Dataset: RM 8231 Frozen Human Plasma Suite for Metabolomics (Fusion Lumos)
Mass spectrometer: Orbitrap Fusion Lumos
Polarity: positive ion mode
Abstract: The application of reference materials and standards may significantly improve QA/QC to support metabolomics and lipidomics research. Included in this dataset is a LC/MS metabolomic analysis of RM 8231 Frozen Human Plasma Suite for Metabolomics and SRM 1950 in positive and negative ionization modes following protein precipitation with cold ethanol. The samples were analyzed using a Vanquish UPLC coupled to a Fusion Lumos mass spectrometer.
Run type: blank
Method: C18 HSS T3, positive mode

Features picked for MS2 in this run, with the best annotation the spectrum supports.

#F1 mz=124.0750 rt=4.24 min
above 40% of base peak: [79.0535 [C6H7+ (CH3NO lost)], 124.0747 [C7H10NO+ precursor]]
10-40%: [80.0487 [C5H6N+ (C2H4O lost)], 95.0483 [C6H7O+ (CH3N lost)], 96.0435 [C5H6NO+ (C2H4 lost)], 106.0642 [C7H8N+ (H2O lost)], 112.0384]
below 10%: [59.9297, 59.9399, 68.0489 [C4H6N+ (C3H4O lost)], 77.0380 [C6H5+ (CH5NO lost)], 81.0520, 97.0468, 105.0438]
Result: Composition C7H10NO+; not identified further.

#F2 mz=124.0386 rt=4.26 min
above 40% of base peak: [96.0435 [C5H6NO+ (CO lost)], 112.0383, 124.0383 [C6H6NO2+ precursor]]
10-40%: [59.9297, 59.9400, 64.9269, 68.0487 [C4H6N+ (C2O2 lost)], 78.0331 [C5H4N+ (CH2O2 lost)], 79.0535, 80.0487 [C5H6N+ (CO2 lost)], 81.0521, 95.0484, 106.0032, 106.0642]
Result: Composition C6H6NO2+; not identified further.
Possible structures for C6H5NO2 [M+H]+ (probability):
nicotinic acid, O=C(O)c1cccnc1 0.21
5-hydroxypyridine-2-carbaldehyde, O=Cc1ccc(O)cn1 0.11
not listed 0.68

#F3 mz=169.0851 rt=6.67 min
above 40% of base peak: [81.0691 [C6H9+ (C3H4O3 lost)], 109.0639 [C7H9O+ (C2H4O2 lost)], 123.0795 [C8H11O+ (CH2O2 lost)]]
10-40%: [56.9643, 67.0536 [C5H7+], 79.0535 [C6H7+ (C3H6O3 lost)], 111.0433 [C6H7O2+ (C3H6O lost)]]
below 10%: [53.0381 [C4H5+], 84.9590, 86.9551, 90.9467, 95.0847 [C7H11+ (C2H2O3 lost)], 127.0743 [C7H11O2+ (C2H2O lost)], 141.0687]
Result: C9H13O3+; most likely C9H12O3 as [M+H]+. No structure assigned.
Possible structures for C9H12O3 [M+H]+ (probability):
3-methyl-2-(3-oxobutyl)-2H-furan-5-one, CC(=O)CCC1OC(=O)C=C1C 0.18
3,5-dimethyl-5-(2-oxopropyl)furan-2-one, CC(=O)CC1(C)C=C(C)C(=O)O1 0.14
CC(=O)CCC1=C(C)COC1=O (in silico) 0.07
CC(=O)CC1OC(=O)C(C)=C1C (in silico) 0.03
not listed 0.58

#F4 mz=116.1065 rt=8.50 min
above 40% of base peak: [70.0645 [C4H8N+ (C2H6O lost)], 74.0957 [C4H12N+ (C2H2O lost)], 116.1061 [C6H14NO+ precursor]]
10-40%: [56.0490 [C3H6N+ (C3H8O lost)]]
below 10%: [51.9396, 56.9643, 57.0693, 58.0646 [C3H8N+ (C3H6O lost)], 60.0438 [C2H6NO+ (C4H8 lost)], 71.0485 [C4H7O+ (C2H7N lost)], 84.0434, 84.9592, 88.0749 [C4H10NO+ (C2H4 lost)], 89.0377]
Result: Composition C6H14NO+; not identified further.

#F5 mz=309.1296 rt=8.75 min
above 40% of base peak: [309.1294 [C14H22NaO6+ precursor]]
10-40%: [125.0199 [C4H6NaO3+], 207.0981 [C10H16NaO3+]]
below 10%: [71.0852 [C5H11+], 95.0846 [C7H11+], 101.8684, 211.9195, 221.1146 [C13H17O3+ (CH5NaO3 lost)], 304.6914]
Result: C14H22NaO6+; most likely C14H22O6 as [M+Na]+. No structure assigned.
Possible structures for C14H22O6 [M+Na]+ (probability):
5-(3-oxobutanoyloxy)hexan-2-yl 3-oxobutanoate, CC(=O)CC(=O)OC(C)CCC(C)OC(=O)CC(C)=O 0.05
[3-methyl-5-(3-oxobutanoyloxy)pentyl] 3-oxobutanoate, CC(=O)CC(=O)OCCC(C)CCOC(=O)CC(C)=O 0.04
1-(3-oxobutanoyloxy)hexyl 3-oxobutanoate, CCCCCC(OC(=O)CC(C)=O)OC(=O)CC(C)=O 0.04
6-(3-oxobutanoyloxy)hexyl 3-oxobutanoate, CC(=O)CC(=O)OCCCCCCOC(=O)CC(C)=O 0.03
not listed 0.84

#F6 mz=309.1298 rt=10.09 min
above 40% of base peak: [163.0718 [C8H12NaO2+], 169.0461 [C6H10NaO4+]]
10-40%: [309.1292 [C14H22NaO6+ precursor]]
below 10%: [84.9588, 105.9439, 151.0357 [C6H8NaO3+], 164.1226]
Result: C14H22NaO6+; most likely C14H22O6 as [M+Na]+. No structure assigned.

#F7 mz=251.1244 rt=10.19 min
above 40% of base peak: [193.0825 [C9H14NaO3+ (C3H6O lost)], 251.1240 [C12H20NaO4+ precursor]]
10-40%: [57.0694 [C4H9+], 81.0693 [C6H9+], 84.9589]
below 10%: [67.0537 [C5H7+], 69.0690 [C5H9+], 79.0537 [C6H7+], 93.0688 [C7H9+], 95.0491 [C6H7O+], 95.0849 [C7H11+], 97.0639 [C6H9O+], 105.0440, 206.9792]
Result: C12H20NaO4+; most likely C12H20O4 as [M+Na]+. No structure assigned.

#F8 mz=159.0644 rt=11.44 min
above 40% of base peak: [85.0276 [C4H5O2+ (C3H6O2 lost)]]
10-40%: [57.0330 [C3H5O+], 71.0121 [C3H3O2+ (C4H8O2 lost)], 84.9589, 116.9652, 130.9319, 130.9809, 144.9963]
below 10%: [56.9642, 80.9444, 91.0534, 113.0223 [C5H5O3+ (C2H6O lost)], 129.0689, 131.0846]
Result: C7H11O4+; most likely C7H10O4 as [M+H]+. No structure assigned.

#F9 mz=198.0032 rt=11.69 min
above 40% of base peak: [101.9489, 136.0205 [C7H6NS+ (CH2OS lost)]]
10-40%: [119.9594, 123.0127 [C6H5NS+•], 135.0126 [C7H5NS+•], 137.9699, 151.0076 [C7H5NOS+•], 179.9924 [C8H6NS2+ (H2O lost)], 182.9795 [C7H5NOS2+•]]
below 10%: [56.9642, 71.9512, 109.0099, 149.9996, 198.0036 [C8H8NOS2+ precursor]]
Result: C8H8NOS2+; most likely C8H7NOS2 as [M+H]+. No structure assigned.
Possible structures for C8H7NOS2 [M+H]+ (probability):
2-methylsulfinyl-1,3-benzothiazole, CS(=O)c1nc2ccccc2s1 (in silico) 0.21
not listed 0.79

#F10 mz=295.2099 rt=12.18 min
above 40% of base peak: [59.0486 [C3H7O+]]
below 10%: [55.0536, 57.0330 [C3H5O+], 57.0695, 69.0692, 71.0846, 103.0744 [C5H11O2+], 107.0847, 109.1007, 123.0401, 123.0797 [C8H11O+], 237.1078, 277.1042]
Result: C14H31O6+; most likely C14H30O6 as [M+H]+. No structure assigned. Class: Organooxygen compounds.
Possible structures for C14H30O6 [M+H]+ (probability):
1,4-bis[2-(2-methoxyethoxy)ethoxy]butane, COCCOCCOCCCCOCCOCCOC 0.06
CC(O)COC(C)COCCOCC(C)OCC(C)O 0.05
not listed 0.89

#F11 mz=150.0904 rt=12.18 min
above 40% of base peak: [105.0691 [C8H9+ (CH3NO lost)], 107.0721 [C7H9N+•], 150.0905 [C9H12NO+ precursor]]
10-40%: [106.0643 [C7H8N+ (C2H4O lost)], 117.0565 [C8H7N+•], 122.0956 [C8H12N+ (CO lost)], 123.0796 [C8H11O+ (HCN lost)], 132.0799 [C9H10N+ (H2O lost)]]
below 10%: [55.9339, 65.0380, 66.0414, 79.0535 [C6H7+ (C3H5NO lost)], 103.0534, 122.0309]
Result: C9H12NO+; most likely C9H11NO as [M+H]+. No structure assigned. Class: Benzene and substituted derivatives.
Possible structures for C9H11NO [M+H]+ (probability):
N-(2,6-dimethylphenyl)formamide, Cc1cccc(C)c1NC=O 0.07
N-(2,4-Dimethylphenyl)formamide, Cc1ccc(NC=O)c(C)c1 0.07
not listed 0.86

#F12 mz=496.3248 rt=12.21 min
above 40% of base peak: [174.1113 [C8H16NO3+], 478.3136 [C27H44NO6+ (H2O lost)], 496.3246 [C27H46NO7+ precursor]]
10-40%: [102.0543 [C4H8NO2+], 139.0742 [C8H11O2+], 156.1008 [C8H14NO2+]]
below 10%: [60.0437 [C2H6NO+], 80.0490 [C5H6N+], 107.0847 [C8H11+], 121.1001 [C9H13+], 128.0696 [C6H10NO2+], 133.1001 [C10H13+], 192.1223 [C8H18NO4+], 460.3040 [C27H42NO5+ (2 H2O lost)]]
Result: Composition C27H46NO7+; not identified further.

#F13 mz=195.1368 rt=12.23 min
above 40% of base peak: [137.0952 [C9H13O+ (C3H6O lost)], 167.0546]
10-40%: [67.0536 [C5H7+], 93.0691 [C7H9+], 107.0847 [C8H11+ (C4H8O2 lost)], 109.1003 [C8H13+ (C4H6O2 lost)], 111.0795 [C7H11O+ (C5H8O lost)], 119.0848 [C9H11+ (C3H8O2 lost)], 121.1003 [C9H13+ (C3H6O2 lost)], 132.9236, 149.0439, 163.0380, 181.0701, 195.1375 [C12H19O2+ precursor]]
Result: Composition C12H19O2+; not identified further.

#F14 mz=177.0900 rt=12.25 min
above 40% of base peak: [59.9399, 91.0534 [C7H7+ (C4H6O2 lost)], 100.9661, 105.0690 [C8H9+ (C3H4O2 lost)], 121.0638 [C8H9O+ (C3H4O lost)], 149.0586 [C9H9O2+ (C2H4 lost)], 177.0898 [C11H13O2+ precursor]]
10-40%: [79.0535 [C6H7+ (C5H6O2 lost)], 84.9589, 93.0690 [C7H9+ (C4H4O2 lost)], 107.0846 [C8H11+ (C3H2O2 lost)], 119.0845 [C9H11+ (C2H2O2 lost)], 121.1002 [C9H13+ (C2O2 lost)], 131.0845 [C10H11+ (CH2O2 lost)]]
Result: Composition C11H13O2+; not identified further.

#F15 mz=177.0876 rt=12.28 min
above 40% of base peak: [59.0485 [C3H7O+], 59.9399, 91.0533 [C7H7+ (C2H7NaO2 lost)], 93.0690 [C7H9+ (C2H5NaO2 lost)], 100.9660, 131.0845, 159.1156, 177.0896]
10-40%: [84.9588, 105.0688 [C8H9+ (CH5NaO2 lost)], 107.0845 [C8H11+ (CH3NaO2 lost)], 117.0688 [C9H9+ (H5NaO2 lost)], 119.0844 [C9H11+ (H3NaO2 lost)], 121.0637 [C8H9O+ (CH5NaO lost)]]
Result: Composition C9H14NaO2+; not identified further. Another ion of the same compound would help confirm this.

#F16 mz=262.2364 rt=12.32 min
above 40% of base peak: [214.2152 [C13H28NO+ (CH4O2 lost)], 262.2363 [C14H32NO3+ precursor]]
10-40%: [56.0490 [C3H6N+], 57.0694 [C4H9+], 58.0646 [C3H8N+], 74.0593 [C3H8NO+], 88.0749 [C4H10NO+], 118.0853 [C5H12NO2+], 122.0800 [C4H12NO3+]]
below 10%: [60.0439, 71.0849 [C5H11+], 85.1005 [C6H13+], 86.0593, 244.2255 [C14H30NO2+ (H2O lost)]]
Result: Composition C14H32NO3+; not identified further.

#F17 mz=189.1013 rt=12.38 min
above 40% of base peak: [189.1012 [C11H13N2O+ precursor]]
10-40%: [91.0535 [C7H7+ (C4H6N2O lost)], 105.0690 [C8H9+ (C3H4N2O lost)], 115.0534 [C9H7+ (C2H6N2O lost)], 117.0690 [C9H9+ (C2H4N2O lost)], 119.0847 [C9H11+ (C2H2N2O lost)], 120.0800 [C8H10N+ (C3H3NO lost)], 128.0610 [C10H8+•], 133.1002 [C10H13+ (CN2O lost)], 146.0830 [C9H10N2+•], 147.0796 [C10H11O+ (CH2N2 lost)], 148.0748 [C9H10NO+ (C2H3N lost)], 161.0585, 161.1063 [C10H13N2+ (CO lost)]]
Result: Ion formula probably C11H13N2O+.

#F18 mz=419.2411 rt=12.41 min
above 40% of base peak: [211.1471 [C16H19+], 365.2098 [C24H29O3+ (3 H2O lost)], 373.2357 [C23H33O4+ (CH2O2 lost)], 383.2202 [C24H31O4+ (2 H2O lost)], 401.2306 [C24H33O5+ (H2O lost)]]
10-40%: [71.0849 [C5H11+], 125.0587 [C7H9O2+], 149.0223 [C8H5O3+], 239.1417 [C17H19O+], 257.1523 [C17H21O2+], 337.2146 [C23H29O2+ (CH6O4 lost)], 347.1995 [C24H27O2+ (H8O4 lost)], 355.2252 [C23H31O3+ (CH2O2 + H2O lost)], 419.2430 [C24H35O6+ precursor]]
Result: Composition C24H35O6+; not identified further.

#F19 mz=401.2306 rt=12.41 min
above 40% of base peak: [125.0588 [C7H9O2+], 211.1471 [C16H19+], 239.1418 [C17H19O+], 257.1521 [C17H21O2+], 365.2096 [C24H29O3+ (2 H2O lost)], 373.2361 [C23H33O4+ (CO lost)], 383.2201 [C24H31O4+ (H2O lost)], 401.2284 [C24H33O5+ precursor]]
10-40%: [111.0795 [C7H11O+], 123.0408, 133.1000 [C10H13+], 139.0743 [C8H11O2+], 145.1001 [C11H13+], 337.2144 [C23H29O2+ (CH2O2 + H2O lost)]]
Result: Composition C24H33O5+; not identified further. Possibly an in-source product of F18.

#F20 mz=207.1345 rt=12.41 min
above 40% of base peak: [91.0535 [C7H7+], 93.0691 [C7H9+], 105.0690 [C8H9+], 119.0845 [C9H11+ (C4H8O2 lost)], 133.0637 [C9H9O+ (C4H10O lost)], 133.1003 [C10H13+ (C3H6O2 lost)], 161.0586, 161.1313 [C12H17+ (CH2O2 lost)], 179.0327, 192.0921, 207.1355 [C13H19O2+ precursor]]
10-40%: [81.0691 [C6H9+], 123.0796 [C8H11O+ (C5H8O lost)], 149.0949 [C10H13O+ (C3H6O lost)]]
Result: Composition C13H19O2+; not identified further.

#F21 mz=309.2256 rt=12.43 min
above 40% of base peak: [59.0486 [C3H7O+], 101.0587 [C5H9O2+]]
10-40%: [60.0519]
below 10%: [57.0330 [C3H5O+], 57.0694 [C4H9+], 73.9636, 123.0796, 215.8146, 251.1256, 252.1277]
Result: C15H33O6+; most likely C15H32O6 as [M+H]+. No structure assigned.
Possible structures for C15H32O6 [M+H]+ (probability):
PPG (5), CC(O)COC(C)COC(C)COC(C)COC(C)CO 0.08
CC(O)COC(C)COCC(C)OCC(C)OCC(C)O 0.04
not listed 0.88

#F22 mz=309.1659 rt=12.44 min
above 40% of base peak: [59.0487 [C3H7O+], 309.1661 [C15H26NaO5+ precursor]]
10-40%: [251.1240 [C12H20NaO4+ (C3H6O lost)]]
below 10%: [57.0331 [C3H5O+], 69.0693 [C5H9+], 81.0692, 109.0644, 109.1001 [C8H13+], 117.0903 [C6H13O2+], 121.1002, 123.0409 [C5H8NaO2+], 123.0794 [C8H11O+], 193.0827 [C9H14NaO3+], 291.1551 [C15H24NaO4+ (H2O lost)]]
Result: C15H26NaO5+; most likely C15H26O5 as [M+Na]+. No structure assigned.

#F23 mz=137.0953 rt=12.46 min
above 40% of base peak: [67.0537 [C5H7+ (C4H6O lost)], 81.0692 [C6H9+ (C3H4O lost)], 137.0952 [C9H13O+ precursor]]
10-40%: [55.0538 [C4H7+ (C5H6O lost)], 79.0535 [C6H7+ (C3H6O lost)], 91.0534 [C7H7+ (C2H6O lost)], 93.0359, 93.0691 [C7H9+ (C2H4O lost)], 95.0483 [C6H7O+ (C3H6 lost)], 95.0847 [C7H11+ (C2H2O lost)], 107.0484 [C7H7O+ (C2H6 lost)], 109.0639 [C7H9O+ (C2H4 lost)], 109.1003 [C8H13+ (CO lost)], 122.0717 [C8H10O+•]]
Result: Composition C9H13O+; not identified further.

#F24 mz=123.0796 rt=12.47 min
above 40% of base peak: [123.0795 [C8H11O+ precursor]]
10-40%: [67.0537 [C5H7+ (C3H4O lost)], 80.0488, 81.0692 [C6H9+ (C2H2O lost)]]
below 10%: [55.0538 [C4H7+ (C4H4O lost)], 58.9322, 59.9298, 60.9376, 78.9480, 79.0536 [C6H7+ (C2H4O lost)], 95.0484 [C6H7O+ (C2H4 lost)], 95.0848 [C7H11+ (CO lost)], 106.9427, 108.0561 [C7H8O+•]]
Result: C8H11O+; most likely C8H10O as [M+H]+. No structure assigned.
Possible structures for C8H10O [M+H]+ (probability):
3,4-Xylenol, Cc1ccc(O)cc1C 0.06
2-Methylbenzyl alcohol, Cc1ccccc1CO 0.04
2,4-dimethylphenol, Cc1ccc(O)c(C)c1 0.04
4-Ethylphenol, CCc1ccc(O)cc1 0.04
2,6-Xylenol, Cc1cccc(C)c1O 0.04
not listed 0.78

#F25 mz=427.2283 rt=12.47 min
above 40% of base peak: [123.0407 [C5H8NaO2+], 179.1032 [C9H16NaO2+], 181.0826 [C8H14NaO3+], 183.0616 [C7H12NaO4+], 195.0978 [C9H16NaO3+], 255.1191 [C11H20NaO5+], 295.1501 [C14H24NaO5+]]
10-40%: [137.0561 [C6H10NaO2+], 197.0779 [C8H14NaO4+], 223.0937 [C12H15O4+], 235.1300, 237.1080 [C11H18NaO4+], 253.1401, 369.2263 [C20H33O6+ (H3NaO2 lost)]]
Result: C20H36NaO8+; most likely C20H36O8 as [M+Na]+. No structure assigned.

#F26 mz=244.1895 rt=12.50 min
above 40% of base peak: [55.0538 [C4H7+], 81.0691 [C6H9+], 83.0848 [C6H11+], 95.0848 [C7H11+], 163.1471 [C12H19+ (CH7NO3 lost)], 180.1737 [C12H22N+ (CH2O2 + H2O lost)], 226.1789 [C13H24NO2+ (H2O lost)]]
10-40%: [57.0694 [C4H9+], 67.0537 [C5H7+], 69.0693 [C5H9+], 93.0690 [C7H9+], 97.1003 [C7H13+], 107.0846 [C8H11+], 121.1003 [C9H13+]]
Result: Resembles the [M+H]+ spectrum of Brassylic acid (O=C(O)CCCCCCCCCCCC(=O)O, m/z 245.1747); the precursor differs by +HN -O. Likely C13H25NO3, observed as [M+H]+. Probably O replaced by NH (such as acid to amide); the site is not known. Treat the relationship as a lead only.

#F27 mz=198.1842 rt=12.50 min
above 40% of base peak: [55.0538 [C4H7+], 57.0694 [C4H9+], 69.0693 [C5H9+], 83.0848 [C6H11+]]
10-40%: [81.0692 [C6H9+], 95.0848 [C7H11+], 97.0640 [C6H9O+], 97.1003 [C7H13+], 100.0748 [C5H10NO+ (C7H14 lost)], 107.0848 [C8H11+ (C4H13NO lost)], 111.0795 [C7H11O+ (C5H13N lost)], 163.1468 [C12H19+ (H2O + NH3 lost)], 183.0782, 198.1841 [C12H24NO+ precursor]]
Result: Composition C12H24NO+; not identified further.

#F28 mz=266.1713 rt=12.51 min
above 40% of base peak: [55.0538 [C4H7+], 67.0535 [C5H7+], 69.0692 [C5H9+], 81.0690 [C6H9+], 83.0848 [C6H11+], 93.0689 [C7H9+], 95.0849 [C7H11+], 105.0689 [C8H9+], 107.0845 [C8H11+], 109.0640 [C7H9O+], 109.1003 [C8H13+], 119.0846 [C9H11+], 121.1003 [C9H13+], 123.0795 [C8H11O+]]
Result: Composition C13H25NNaO3+; not identified further. Another ion of the same compound would help confirm this.

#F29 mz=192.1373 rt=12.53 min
above 40% of base peak: [119.0482 [C8H7O+ (C4H11N lost)]]
10-40%: [109.0639 [C7H9O+ (C5H9N lost)], 192.1373 [C12H18NO+ precursor]]
below 10%: [51.9395, 69.9499, 72.0437 [C3H6NO+], 91.0534 [C7H7+], 100.0747 [C5H10NO+ (C7H8 lost)], 132.9577, 145.9656, 163.9759]
Result: Composition C12H18NO+; not identified further. Class: Benzene and substituted derivatives.

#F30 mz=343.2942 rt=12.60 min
above 40% of base peak: [240.2306 [C15H30NO+]]
10-40%: [57.0695 [C4H9+], 69.0692 [C5H9+], 73.0461, 81.0693 [C6H9+], 91.0567, 95.0847 [C7H11+], 107.0847 [C8H11+], 109.1003 [C8H13+], 121.1004 [C9H13+]]
below 10%: [93.0694 [C7H9+], 173.1313 [C13H17+], 202.9654, 315.1082]
Result: Composition C19H39N2O3+; not identified further.

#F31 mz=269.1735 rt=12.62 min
above 40% of base peak: [57.0694 [C4H9+], 95.0847 [C7H11+], 107.0847 [C8H11+], 109.1003 [C8H13+], 123.1159 [C9H15+]]
10-40%: [67.0536 [C5H7+], 69.0693 [C5H9+], 71.0849 [C5H11+], 81.0691 [C6H9+], 93.0691 [C7H9+], 121.1003 [C9H13+], 145.0637 [C10H9O+], 163.1471 [C12H19+], 209.1525 [C13H21O2+ (C2H4O2 lost)]]
Result: Composition C15H25O4+; not identified further.

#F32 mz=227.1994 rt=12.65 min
above 40% of base peak: [69.0692 [C5H9+], 81.0691 [C6H9+], 95.0847 [C7H11+], 109.1002 [C8H13+], 121.1002 [C9H13+], 151.1470 [C11H19+ (C3H8O2 lost)], 183.0491, 185.0284, 199.0438]
10-40%: [55.0537 [C4H7+], 67.0536 [C5H7+], 83.0848 [C6H11+], 107.0846 [C8H11+], 213.0596]
Result: C14H27O2+; most likely C14H26O2 as [M+H]+. No structure assigned.

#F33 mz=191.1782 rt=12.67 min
above 40% of base peak: [91.0534 [C7H7+], 93.0691 [C7H9+ (C7H14 lost)], 105.0690 [C8H9+ (C6H14 lost)], 107.0847 [C8H11+ (C6H12 lost)], 117.0689, 119.0847 [C9H11+ (C5H12 lost)], 121.1003 [C9H13+ (C5H10 lost)], 135.1159 [C10H15+ (C4H8 lost)], 163.0743]
10-40%: [55.0538 [C4H7+], 79.0535 [C6H7+], 107.0484, 135.0795, 163.0382]
Result: Composition C14H23+; not identified further.
